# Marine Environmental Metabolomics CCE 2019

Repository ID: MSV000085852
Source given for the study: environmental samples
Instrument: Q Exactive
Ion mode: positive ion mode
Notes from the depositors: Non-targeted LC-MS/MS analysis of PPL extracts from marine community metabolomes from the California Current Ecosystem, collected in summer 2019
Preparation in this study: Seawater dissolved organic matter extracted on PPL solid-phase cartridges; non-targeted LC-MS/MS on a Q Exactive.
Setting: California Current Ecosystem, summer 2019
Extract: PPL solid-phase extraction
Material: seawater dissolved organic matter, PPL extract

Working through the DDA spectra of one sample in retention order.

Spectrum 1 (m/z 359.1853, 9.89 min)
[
peak_mz=359.185 RelativeIntensity=100 label=precursor
peak_mz=299.164 RelativeIntensity=94 label=C19H23O3+
peak_mz=327.160 RelativeIntensity=67 label=C20H23O4+
peak_mz=253.122 RelativeIntensity=64 label=C17H17O2+
peak_mz=267.138 RelativeIntensity=63 label=C18H19O2+
peak_mz=285.149 RelativeIntensity=56 label=C18H21O3+
peak_mz=281.154 RelativeIntensity=52 label=C19H21O2+
peak_mz=239.144 RelativeIntensity=50 label=C17H19O+
peak_mz=225.127 RelativeIntensity=48 label=C16H17O+
peak_mz=183.117 RelativeIntensity=44 label=C14H15+
]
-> Ion formula C21H27O5+; adduct and structure open. (p = 1.00)

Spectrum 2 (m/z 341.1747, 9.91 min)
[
peak_mz=267.138 RelativeIntensity=100 label=C18H19O2+
peak_mz=341.175 RelativeIntensity=74 label=precursor
peak_mz=252.115 RelativeIntensity=31 label=C17H16O2+•
peak_mz=309.148 RelativeIntensity=30
peak_mz=326.151 RelativeIntensity=28 label=C20H22O4+•
peak_mz=254.130 RelativeIntensity=25 label=C17H18O2+•
peak_mz=223.112 RelativeIntensity=19 label=C16H15O+
peak_mz=207.102 RelativeIntensity=13 label=C12H15O3+
peak_mz=249.128 RelativeIntensity=13 label=C18H17O+
peak_mz=253.124 RelativeIntensity=11 label=C17H17O2+
]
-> Ion formula C21H25O4+; adduct and structure open. (p = 0.99)

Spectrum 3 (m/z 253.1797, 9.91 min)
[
peak_mz=197.117 RelativeIntensity=100 label=C11H17O3+
peak_mz=141.055 RelativeIntensity=46 label=C7H9O3+
peak_mz=179.107 RelativeIntensity=18 label=C11H15O2+
peak_mz=253.180 RelativeIntensity=17 label=precursor
peak_mz=97.029 RelativeIntensity=9 label=C5H5O2+
peak_mz=123.044 RelativeIntensity=7 label=C7H7O2+
peak_mz=95.050 RelativeIntensity=4 label=C6H7O+
]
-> Ion formula C15H25O3+; adduct and structure open. (p = 1.00)

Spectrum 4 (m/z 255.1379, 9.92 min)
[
peak_mz=255.138 RelativeIntensity=100 label=precursor
peak_mz=209.133 RelativeIntensity=18 label=C16H17+
peak_mz=195.118 RelativeIntensity=11 label=C15H15+
peak_mz=237.128 RelativeIntensity=11 label=C17H17O+
peak_mz=95.086 RelativeIntensity=10 label=C7H11+
peak_mz=227.141 RelativeIntensity=9
peak_mz=105.034 RelativeIntensity=9 label=C7H5O+
peak_mz=223.133 RelativeIntensity=8
peak_mz=121.101 RelativeIntensity=8 label=C9H13+
peak_mz=213.127 RelativeIntensity=8 label=C15H17O+
]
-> Ion formula C17H19O2+; adduct and structure open. (p = 0.98)

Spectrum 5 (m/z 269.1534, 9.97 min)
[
peak_mz=210.140 RelativeIntensity=100 label=C16H18+•
peak_mz=225.164 RelativeIntensity=89 label=C17H21+
peak_mz=241.159 RelativeIntensity=58 label=C17H21O+
peak_mz=223.148 RelativeIntensity=55 label=C17H19+
peak_mz=269.154 RelativeIntensity=50 label=precursor
peak_mz=197.133 RelativeIntensity=33 label=C15H17+
peak_mz=183.117 RelativeIntensity=28 label=C14H15+
peak_mz=195.117 RelativeIntensity=18 label=C15H15+
peak_mz=209.133 RelativeIntensity=13 label=C16H17+
peak_mz=181.101 RelativeIntensity=11 label=C14H13+
]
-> Ion formula C18H21O2+; adduct and structure open. (p = 1.00)

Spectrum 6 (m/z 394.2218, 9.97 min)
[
peak_mz=285.149 RelativeIntensity=100 label=C18H21O3+
peak_mz=317.175 RelativeIntensity=97 label=C19H25O4+
peak_mz=345.170 RelativeIntensity=88 label=C20H25O5+
peak_mz=257.154 RelativeIntensity=57 label=C17H21O2+
peak_mz=243.138 RelativeIntensity=48 label=C16H19O2+
peak_mz=299.165 RelativeIntensity=47 label=C19H23O3+
peak_mz=313.143 RelativeIntensity=45
peak_mz=377.196 RelativeIntensity=44 label=C21H29O6+
peak_mz=267.138 RelativeIntensity=43 label=C18H19O2+
peak_mz=225.128 RelativeIntensity=40
]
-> Likely formula C21H28O6 ([M+NH4]+, ion C21H32NO6+). (p = 0.96)

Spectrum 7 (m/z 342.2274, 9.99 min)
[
peak_mz=279.196 RelativeIntensity=100 label=C17H27O3+
peak_mz=275.164 RelativeIntensity=92 label=C17H23O3+
peak_mz=293.175 RelativeIntensity=60 label=C17H25O4+
peak_mz=229.159 RelativeIntensity=53 label=C16H21O+
peak_mz=325.202 RelativeIntensity=42 label=C18H29O5+
peak_mz=149.096 RelativeIntensity=35 label=C10H13O+
peak_mz=247.169 RelativeIntensity=35 label=C16H23O2+
peak_mz=257.154 RelativeIntensity=25 label=C17H21O2+
peak_mz=311.186 RelativeIntensity=23 label=C17H27O5+
peak_mz=191.107 RelativeIntensity=23
]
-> Ion formula C18H32NO5+; adduct and structure open. (p = 1.00)

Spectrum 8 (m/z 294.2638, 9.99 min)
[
peak_mz=89.060 RelativeIntensity=100
peak_mz=151.096 RelativeIntensity=60 label=C6H15O4+
peak_mz=133.086 RelativeIntensity=31
peak_mz=277.237 RelativeIntensity=23
peak_mz=85.102 RelativeIntensity=22 label=C6H13+
peak_mz=107.071 RelativeIntensity=5 label=C4H11O3+
]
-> Likely formula C15H32O4 ([M+NH4]+, ion C15H36NO4+). Class: Organooxygen compounds. (p = 0.99).
Structure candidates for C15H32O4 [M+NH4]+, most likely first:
- 2-[2-(2-nonoxyethoxy)ethoxy]ethanol, CCCCCCCCCOCCOCCOCCO 0.45
- 2-[2-[2-(7-methyloctoxy)ethoxy]ethoxy]ethanol, CC(C)CCCCCCOCCOCCOCCO 0.04
- other 0.51

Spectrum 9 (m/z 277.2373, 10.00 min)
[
peak_mz=89.060 RelativeIntensity=100
peak_mz=151.097 RelativeIntensity=28 label=C6H15O4+
peak_mz=85.102 RelativeIntensity=21 label=C6H13+
peak_mz=133.086 RelativeIntensity=20
]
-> Ion formula C15H33O4+; adduct and structure open. (p = 1.00)

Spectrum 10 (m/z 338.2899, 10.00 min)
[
peak_mz=89.060 RelativeIntensity=100
peak_mz=133.086 RelativeIntensity=39
peak_mz=321.263 RelativeIntensity=35
peak_mz=195.123 RelativeIntensity=29 label=C8H19O5+
peak_mz=85.102 RelativeIntensity=19 label=C6H13+
peak_mz=177.112 RelativeIntensity=8
peak_mz=151.096 RelativeIntensity=6 label=C6H15O4+
peak_mz=107.071 RelativeIntensity=5 label=C4H11O3+
peak_mz=215.200 RelativeIntensity=5
]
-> Likely formula C17H36O5 ([M+NH4]+, ion C17H40NO5+). (p = 1.00).
Structure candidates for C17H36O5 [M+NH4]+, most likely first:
- 2-[2-[2-(2-nonoxyethoxy)ethoxy]ethoxy]ethanol, CCCCCCCCCOCCOCCOCCOCCO 0.34
- 2-[2-[2-[2-(7-methyloctoxy)ethoxy]ethoxy]ethoxy]ethanol, CC(C)CCCCCCOCCOCCOCCOCCO 0.06
- other 0.60

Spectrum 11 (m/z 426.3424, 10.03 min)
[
peak_mz=89.060 RelativeIntensity=100 label=C4H9O2+
peak_mz=133.086 RelativeIntensity=57 label=C6H13O3+
peak_mz=283.175 RelativeIntensity=20 label=C12H27O7+
peak_mz=409.316 RelativeIntensity=19 label=C21H45O7+
peak_mz=85.102 RelativeIntensity=18 label=C6H13+
peak_mz=177.112 RelativeIntensity=16 label=C8H17O4+
peak_mz=215.201 RelativeIntensity=9 label=C13H27O2+
peak_mz=377.197 RelativeIntensity=6
peak_mz=259.227 RelativeIntensity=4
]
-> Likely formula C21H44O7 ([M+NH4]+, ion C21H48NO7+). Class: Organooxygen compounds. (p = 0.99).
Structure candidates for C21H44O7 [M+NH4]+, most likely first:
- CCCCCCCCCOCCOCCOCCOCCOCCOCCO 0.27
- other 0.73

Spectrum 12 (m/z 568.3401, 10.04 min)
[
peak_mz=184.074 RelativeIntensity=100 label=C5H15NO4P+
peak_mz=104.107 RelativeIntensity=72 label=C5H14NO+
peak_mz=86.097 RelativeIntensity=21 label=C5H12N+
peak_mz=119.086 RelativeIntensity=19 label=C9H11+
peak_mz=133.101 RelativeIntensity=16 label=C10H13+
peak_mz=109.102 RelativeIntensity=14 label=C8H13+
peak_mz=123.081 RelativeIntensity=14 label=C8H11O+
peak_mz=147.081 RelativeIntensity=14 label=C10H11O+
peak_mz=95.086 RelativeIntensity=13 label=C7H11+
peak_mz=187.112 RelativeIntensity=13 label=C13H15O+
]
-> [M+H]+ of LPC 22:6, C30H50NO7P (rule-based lipid annotation).

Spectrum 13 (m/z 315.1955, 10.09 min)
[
peak_mz=315.196 RelativeIntensity=100 label=precursor
peak_mz=255.138 RelativeIntensity=60 label=C17H19O2+
peak_mz=283.133 RelativeIntensity=29
peak_mz=109.101 RelativeIntensity=28 label=C8H13+
peak_mz=237.128 RelativeIntensity=27 label=C17H17O+
peak_mz=241.122 RelativeIntensity=26
peak_mz=297.185 RelativeIntensity=25 label=C20H25O2+
peak_mz=195.117 RelativeIntensity=24 label=C15H15+
peak_mz=209.133 RelativeIntensity=22 label=C16H17+
peak_mz=223.113 RelativeIntensity=22
]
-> Ion formula C20H27O3+; adduct and structure open. (p = 1.00)

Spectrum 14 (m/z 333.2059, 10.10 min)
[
peak_mz=201.128 RelativeIntensity=100 label=C14H17O+
peak_mz=333.207 RelativeIntensity=93 label=precursor
peak_mz=224.115 RelativeIntensity=86
peak_mz=284.136 RelativeIntensity=74
peak_mz=273.149 RelativeIntensity=54 label=C17H21O3+
peak_mz=301.180 RelativeIntensity=53 label=C19H25O3+
peak_mz=213.127 RelativeIntensity=53 label=C15H17O+
peak_mz=233.153 RelativeIntensity=50 label=C15H21O2+
peak_mz=315.196 RelativeIntensity=50 label=C20H27O3+
peak_mz=199.112 RelativeIntensity=50 label=C14H15O+
]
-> Ion formula C20H29O4+; adduct and structure open. (p = 1.00)

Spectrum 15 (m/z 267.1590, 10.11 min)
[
peak_mz=193.122 RelativeIntensity=100 label=C12H17O2+
peak_mz=267.160 RelativeIntensity=16 label=precursor
peak_mz=151.076 RelativeIntensity=15 label=C9H11O2+
peak_mz=207.117 RelativeIntensity=14
peak_mz=235.134 RelativeIntensity=12 label=C14H19O3+
peak_mz=235.169 RelativeIntensity=10
peak_mz=109.065 RelativeIntensity=9 label=C7H9O+
peak_mz=133.101 RelativeIntensity=7 label=C10H13+
peak_mz=119.086 RelativeIntensity=7 label=C9H11+
peak_mz=189.164 RelativeIntensity=6 label=C14H21+
]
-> Likely formula C15H22O4 ([M+H]+, ion C15H23O4+). (p = 0.91)

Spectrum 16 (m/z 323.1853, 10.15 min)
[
peak_mz=291.159 RelativeIntensity=100 label=C17H23O4+
peak_mz=263.164 RelativeIntensity=91 label=C16H23O3+
peak_mz=207.102 RelativeIntensity=13 label=C12H15O3+
peak_mz=245.153 RelativeIntensity=10
peak_mz=246.157 RelativeIntensity=10
peak_mz=171.117 RelativeIntensity=9 label=C13H15+
peak_mz=157.102 RelativeIntensity=9 label=C12H13+
peak_mz=231.138 RelativeIntensity=8 label=C15H19O2+
peak_mz=277.182 RelativeIntensity=8
peak_mz=217.122 RelativeIntensity=8 label=C14H17O2+
]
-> Likely formula C18H26O5 ([M+H]+, ion C18H27O5+). (p = 0.92)

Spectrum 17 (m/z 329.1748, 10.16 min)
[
peak_mz=269.154 RelativeIntensity=100 label=C18H21O2+
peak_mz=329.174 RelativeIntensity=98 label=precursor
peak_mz=268.264 RelativeIntensity=89
peak_mz=279.232 RelativeIntensity=88
peak_mz=297.149 RelativeIntensity=58 label=C19H21O3+
peak_mz=95.086 RelativeIntensity=50 label=C7H11+
peak_mz=81.070 RelativeIntensity=49 label=C6H9+
peak_mz=255.138 RelativeIntensity=48 label=C17H19O2+
peak_mz=209.133 RelativeIntensity=42 label=C16H17+
peak_mz=251.143 RelativeIntensity=41 label=C18H19O+
]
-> Ion formula C20H25O4+; adduct and structure open. (p = 1.00)

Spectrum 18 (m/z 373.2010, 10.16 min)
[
peak_mz=373.200 RelativeIntensity=100 label=precursor
peak_mz=341.175 RelativeIntensity=65 label=C21H25O4+
peak_mz=313.180 RelativeIntensity=56
peak_mz=281.154 RelativeIntensity=52 label=C19H21O2+
peak_mz=239.143 RelativeIntensity=42 label=C17H19O+
peak_mz=253.158 RelativeIntensity=41
peak_mz=295.170 RelativeIntensity=40 label=C20H23O2+
peak_mz=235.148 RelativeIntensity=34 label=C18H19+
peak_mz=133.101 RelativeIntensity=32 label=C10H13+
peak_mz=299.165 RelativeIntensity=32 label=C19H23O3+
]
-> Ion formula C22H29O5+; adduct and structure open. (p = 1.00)

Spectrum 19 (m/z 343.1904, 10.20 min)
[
peak_mz=343.190 RelativeIntensity=100 label=precursor
peak_mz=283.170 RelativeIntensity=75 label=C19H23O2+
peak_mz=311.165 RelativeIntensity=45 label=C20H23O3+
peak_mz=283.133 RelativeIntensity=42 label=C18H19O3+
peak_mz=265.159 RelativeIntensity=41 label=C19H21O+
peak_mz=252.073 RelativeIntensity=38
peak_mz=237.164 RelativeIntensity=35 label=C18H21+
peak_mz=223.147 RelativeIntensity=34
peak_mz=269.154 RelativeIntensity=33 label=C18H21O2+
peak_mz=240.232 RelativeIntensity=32
]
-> Ion formula C21H27O4+; adduct and structure open. (p = 1.00)

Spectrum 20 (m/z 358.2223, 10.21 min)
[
peak_mz=309.170 RelativeIntensity=100 label=C17H25O5+
peak_mz=281.175 RelativeIntensity=59 label=C16H25O4+
peak_mz=341.197 RelativeIntensity=39 label=C18H29O6+
peak_mz=221.154 RelativeIntensity=29 label=C14H21O2+
peak_mz=249.148 RelativeIntensity=21 label=C15H21O3+
peak_mz=231.138 RelativeIntensity=20 label=C15H19O2+
peak_mz=161.133 RelativeIntensity=15 label=C12H17+
peak_mz=263.165 RelativeIntensity=14 label=C16H23O3+
peak_mz=189.128 RelativeIntensity=14 label=C13H17O+
peak_mz=217.123 RelativeIntensity=14
]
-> Likely formula C18H28O6 ([M+NH4]+, ion C18H32NO6+). (p = 1.00)

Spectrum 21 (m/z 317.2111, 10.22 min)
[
peak_mz=317.212 RelativeIntensity=100 label=precursor
peak_mz=271.206 RelativeIntensity=59 label=C19H27O+
peak_mz=257.154 RelativeIntensity=55 label=C17H21O2+
peak_mz=235.169 RelativeIntensity=42 label=C15H23O2+
peak_mz=285.149 RelativeIntensity=36
peak_mz=109.102 RelativeIntensity=33 label=C8H13+
peak_mz=197.133 RelativeIntensity=31 label=C15H17+
peak_mz=243.139 RelativeIntensity=28 label=C16H19O2+
peak_mz=299.202 RelativeIntensity=27 label=C20H27O2+
peak_mz=211.148 RelativeIntensity=24 label=C16H19+
]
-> Ion formula C20H29O3+; adduct and structure open. (p = 1.00)

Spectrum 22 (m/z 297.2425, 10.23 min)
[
peak_mz=279.232 RelativeIntensity=100 label=C18H31O2+
peak_mz=109.102 RelativeIntensity=95 label=C8H13+
peak_mz=137.096 RelativeIntensity=43 label=C9H13O+
peak_mz=95.086 RelativeIntensity=38 label=C7H11+
peak_mz=149.133 RelativeIntensity=36 label=C11H17+
peak_mz=123.117 RelativeIntensity=27 label=C9H15+
peak_mz=107.086 RelativeIntensity=25 label=C8H11+
peak_mz=121.101 RelativeIntensity=23 label=C9H13+
peak_mz=233.227 RelativeIntensity=22 label=C17H29+
peak_mz=81.071 RelativeIntensity=20 label=C6H9+
]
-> Ion formula C18H33O3+; adduct and structure open. (p = 1.00)

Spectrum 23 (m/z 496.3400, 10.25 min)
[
peak_mz=184.073 RelativeIntensity=100 label=C5H15NO4P+
peak_mz=104.107 RelativeIntensity=87 label=C5H14NO+
peak_mz=86.097 RelativeIntensity=19 label=C5H12N+
peak_mz=496.340 RelativeIntensity=18 label=precursor
peak_mz=478.330 RelativeIntensity=9 label=C24H49NO6P+
peak_mz=125.000 RelativeIntensity=8 label=C2H6O4P+
]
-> lysophosphatidylcholine; LPC 16:0; C24H50NO7P; [M+H]+.

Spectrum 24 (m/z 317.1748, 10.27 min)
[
peak_mz=257.154 RelativeIntensity=100 label=C17H21O2+
peak_mz=317.175 RelativeIntensity=77 label=precursor
peak_mz=285.149 RelativeIntensity=69 label=C18H21O3+
peak_mz=197.133 RelativeIntensity=45 label=C15H17+
peak_mz=243.138 RelativeIntensity=43 label=C16H19O2+
peak_mz=225.128 RelativeIntensity=41 label=C16H17O+
peak_mz=239.143 RelativeIntensity=38 label=C17H19O+
peak_mz=271.206 RelativeIntensity=33
peak_mz=285.185 RelativeIntensity=33
peak_mz=183.117 RelativeIntensity=32 label=C14H15+
]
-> Ion formula C19H25O4+; adduct and structure open. (p = 0.99).
Structure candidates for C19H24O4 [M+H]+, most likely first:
- gibberellin A9, C=C1CC23CC1CCC2C12CCCC(C)(C(=O)O1)C2C3C(=O)O 0.12
- other 0.88

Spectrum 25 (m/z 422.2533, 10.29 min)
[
peak_mz=313.180 RelativeIntensity=100 label=C20H25O3+
peak_mz=373.202 RelativeIntensity=98 label=C22H29O5+
peak_mz=341.175 RelativeIntensity=62 label=C21H25O4+
peak_mz=345.206 RelativeIntensity=57 label=C21H29O4+
peak_mz=355.191 RelativeIntensity=52 label=C22H27O4+
peak_mz=281.154 RelativeIntensity=44
peak_mz=405.229 RelativeIntensity=43 label=C23H33O6+
peak_mz=299.165 RelativeIntensity=39
peak_mz=295.170 RelativeIntensity=38 label=C20H23O2+
peak_mz=327.197 RelativeIntensity=36 label=C21H27O3+
]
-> Likely formula C23H32O6 ([M+NH4]+, ion C23H36NO6+). (p = 0.98)

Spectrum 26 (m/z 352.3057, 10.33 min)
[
peak_mz=89.060 RelativeIntensity=100
peak_mz=195.123 RelativeIntensity=85 label=C8H19O5+
peak_mz=133.086 RelativeIntensity=51
peak_mz=335.279 RelativeIntensity=19
peak_mz=85.102 RelativeIntensity=15 label=C6H13+
peak_mz=177.112 RelativeIntensity=10
peak_mz=151.097 RelativeIntensity=9 label=C6H15O4+
peak_mz=107.071 RelativeIntensity=7 label=C4H11O3+
]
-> Likely formula C18H38O5 ([M+NH4]+, ion C18H42NO5+). Class: Organooxygen compounds. (p = 0.99).
Structure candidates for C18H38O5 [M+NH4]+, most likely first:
- 2-[2-[2-(2-decoxyethoxy)ethoxy]ethoxy]ethanol, CCCCCCCCCCOCCOCCOCCOCCO 0.37
- 2-[2-[2-[2-(8-methylnonoxy)ethoxy]ethoxy]ethoxy]ethanol, CC(C)CCCCCCCOCCOCCOCCOCCO 0.05
- other 0.58

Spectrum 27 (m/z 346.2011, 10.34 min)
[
peak_mz=265.122 RelativeIntensity=100 label=C18H17O2+
peak_mz=297.148 RelativeIntensity=69 label=C19H21O3+
peak_mz=223.112 RelativeIntensity=41
peak_mz=269.153 RelativeIntensity=36
peak_mz=237.128 RelativeIntensity=23 label=C17H17O+
peak_mz=209.133 RelativeIntensity=14 label=C16H17+
peak_mz=135.117 RelativeIntensity=10 label=C10H15+
peak_mz=95.086 RelativeIntensity=10 label=C7H11+
peak_mz=255.138 RelativeIntensity=9 label=C17H19O2+
peak_mz=265.180 RelativeIntensity=8
]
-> Likely formula C20H24O4 ([M+NH4]+, ion C20H28NO4+). (p = 0.98)

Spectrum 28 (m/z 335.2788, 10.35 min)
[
peak_mz=89.060 RelativeIntensity=100
peak_mz=133.086 RelativeIntensity=37
peak_mz=85.102 RelativeIntensity=23 label=C6H13+
peak_mz=195.123 RelativeIntensity=20 label=C8H19O5+
peak_mz=151.097 RelativeIntensity=6 label=C6H15O4+
peak_mz=177.112 RelativeIntensity=6
peak_mz=335.279 RelativeIntensity=6 label=precursor
peak_mz=107.071 RelativeIntensity=5 label=C4H11O3+
]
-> Ion formula C18H39O5+; adduct and structure open. Class: Organooxygen compounds. (p = 1.00)

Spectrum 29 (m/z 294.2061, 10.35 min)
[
peak_mz=221.117 RelativeIntensity=100 label=C13H17O3+
peak_mz=203.107 RelativeIntensity=41
peak_mz=161.096 RelativeIntensity=36 label=C11H13O+
peak_mz=165.055 RelativeIntensity=18 label=C9H9O3+
peak_mz=175.112 RelativeIntensity=10 label=C12H15O+
peak_mz=179.107 RelativeIntensity=8 label=C11H15O2+
]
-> Ion formula C17H28NO3+; adduct and structure open. Class: Benzene and substituted derivatives. (p = 1.00)

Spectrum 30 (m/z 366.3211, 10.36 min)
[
peak_mz=89.060 RelativeIntensity=100
peak_mz=85.102 RelativeIntensity=89 label=C6H13+
peak_mz=349.295 RelativeIntensity=76 label=C19H41O5+
peak_mz=133.086 RelativeIntensity=64
peak_mz=195.123 RelativeIntensity=53 label=C8H19O5+
peak_mz=83.086 RelativeIntensity=14 label=C6H11+
peak_mz=177.112 RelativeIntensity=11
peak_mz=151.097 RelativeIntensity=9 label=C6H15O4+
peak_mz=273.243 RelativeIntensity=7 label=C16H33O3+
peak_mz=97.102 RelativeIntensity=7 label=C7H13+
]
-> Likely formula C19H40O5 ([M+NH4]+, ion C19H44NO5+). Class: Organooxygen compounds. (p = 0.95)

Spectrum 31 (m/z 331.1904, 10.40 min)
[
peak_mz=271.169 RelativeIntensity=100 label=C18H23O2+
peak_mz=331.190 RelativeIntensity=100 label=precursor
peak_mz=299.164 RelativeIntensity=90
peak_mz=313.329 RelativeIntensity=68
peak_mz=257.154 RelativeIntensity=64 label=C17H21O2+
peak_mz=239.143 RelativeIntensity=60 label=C17H19O+
peak_mz=197.133 RelativeIntensity=57 label=C15H17+
peak_mz=211.148 RelativeIntensity=53 label=C16H19+
peak_mz=95.086 RelativeIntensity=44 label=C7H11+
peak_mz=111.045 RelativeIntensity=39 label=C6H7O2+
]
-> Ion formula C20H27O4+; adduct and structure open. (p = 1.00)

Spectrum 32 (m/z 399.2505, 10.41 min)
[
peak_mz=199.073 RelativeIntensity=100 label=C6H16O5P+
peak_mz=299.162 RelativeIntensity=37 label=C12H28O6P+ from *OP(=O)(OCCOCCCC)OCCOCCCC
peak_mz=83.086 RelativeIntensity=25 label=C6H11+
peak_mz=101.097 RelativeIntensity=24 label=C6H13O+ from *CCOCCCC
peak_mz=98.985 RelativeIntensity=21 label=H4O4P+
peak_mz=143.010 RelativeIntensity=17 label=C2H8O5P+
peak_mz=125.000 RelativeIntensity=7 label=C2H6O4P+
peak_mz=399.254 RelativeIntensity=5 label=precursor
]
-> [M+H]+, C18H39O7P, CCCCOCCOP(=O)(OCCOCCCC)OCCOCCCC, Tri(butoxyethyl)phosphate [level 2]

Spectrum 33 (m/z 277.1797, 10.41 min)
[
peak_mz=235.169 RelativeIntensity=100 label=C15H23O2+
peak_mz=277.180 RelativeIntensity=94 label=precursor
peak_mz=179.107 RelativeIntensity=12 label=C11H15O2+
]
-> Ion formula C17H25O3+; adduct and structure open. (p = 0.99)

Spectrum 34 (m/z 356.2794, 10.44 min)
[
peak_mz=151.097 RelativeIntensity=100 label=C6H15O4+
peak_mz=89.060 RelativeIntensity=66
peak_mz=320.256 RelativeIntensity=62
peak_mz=97.102 RelativeIntensity=60 label=C7H13+
peak_mz=83.086 RelativeIntensity=39 label=C6H11+
peak_mz=85.102 RelativeIntensity=29 label=C6H13+
peak_mz=90.056 RelativeIntensity=27 label=C3H8NO2+
peak_mz=121.065 RelativeIntensity=25 label=C8H9O+
peak_mz=133.086 RelativeIntensity=24
peak_mz=133.065 RelativeIntensity=23 label=C9H9O+
]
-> Ion formula C20H38NO4+; adduct and structure open. (p = 0.99)

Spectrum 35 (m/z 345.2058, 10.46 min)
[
peak_mz=345.206 RelativeIntensity=100 label=precursor
peak_mz=313.180 RelativeIntensity=75 label=C20H25O3+
peak_mz=285.185 RelativeIntensity=64 label=C19H25O2+
peak_mz=267.174 RelativeIntensity=56
peak_mz=225.128 RelativeIntensity=39 label=C16H17O+
peak_mz=295.170 RelativeIntensity=34 label=C20H23O2+
peak_mz=271.169 RelativeIntensity=33
peak_mz=285.149 RelativeIntensity=31 label=C18H21O3+
peak_mz=313.143 RelativeIntensity=30
peak_mz=95.086 RelativeIntensity=30 label=C7H11+
]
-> Ion formula C21H29O4+; adduct and structure open. (p = 1.00)

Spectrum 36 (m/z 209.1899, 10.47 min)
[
peak_mz=209.190 RelativeIntensity=100 label=precursor
peak_mz=167.143 RelativeIntensity=36 label=C11H19O+
peak_mz=111.081 RelativeIntensity=24 label=C7H11O+
peak_mz=153.128 RelativeIntensity=22 label=C10H17O+
peak_mz=135.117 RelativeIntensity=17 label=C10H15+
peak_mz=95.086 RelativeIntensity=15 label=C7H11+
peak_mz=125.096 RelativeIntensity=14 label=C8H13O+
peak_mz=109.102 RelativeIntensity=12 label=C8H13+
peak_mz=83.050 RelativeIntensity=12 label=C5H7O+
peak_mz=121.101 RelativeIntensity=11 label=C9H13+
]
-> Ion formula C14H25O+; adduct and structure open. (p = 1.00)

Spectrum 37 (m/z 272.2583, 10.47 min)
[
peak_mz=255.232 RelativeIntensity=100 label=C16H31O2+
peak_mz=272.259 RelativeIntensity=99 label=precursor
peak_mz=254.248 RelativeIntensity=37 label=C16H32NO+
peak_mz=95.086 RelativeIntensity=27 label=C7H11+
peak_mz=85.102 RelativeIntensity=20 label=C6H13+
peak_mz=109.102 RelativeIntensity=19 label=C8H13+
peak_mz=81.070 RelativeIntensity=19 label=C6H9+
peak_mz=212.152 RelativeIntensity=10
peak_mz=123.117 RelativeIntensity=9 label=C9H15+
peak_mz=254.161 RelativeIntensity=8
]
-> Formula C16H33NO2, ion [M+H]+. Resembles Myristoyl Ethanolamide (C(CO)NC(=O)CCCCCCCCCCCCC) but not peak for peak; possibly an isomer. Lipid shorthand: NAE 14:0. The spectrum does not place double bonds or branches. Class: Organonitrogen compounds.

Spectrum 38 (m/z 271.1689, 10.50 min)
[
peak_mz=133.101 RelativeIntensity=100 label=C10H13+
peak_mz=271.169 RelativeIntensity=81 label=precursor
peak_mz=109.102 RelativeIntensity=43 label=C8H13+
peak_mz=123.117 RelativeIntensity=31 label=C9H15+
peak_mz=95.086 RelativeIntensity=23 label=C7H11+
peak_mz=137.133 RelativeIntensity=15 label=C10H17+
peak_mz=97.102 RelativeIntensity=15 label=C7H13+
peak_mz=211.148 RelativeIntensity=14 label=C16H19+
peak_mz=81.071 RelativeIntensity=14 label=C6H9+
peak_mz=193.196 RelativeIntensity=11
]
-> Ion formula C18H23O2+; adduct and structure open. (p = 1.00)
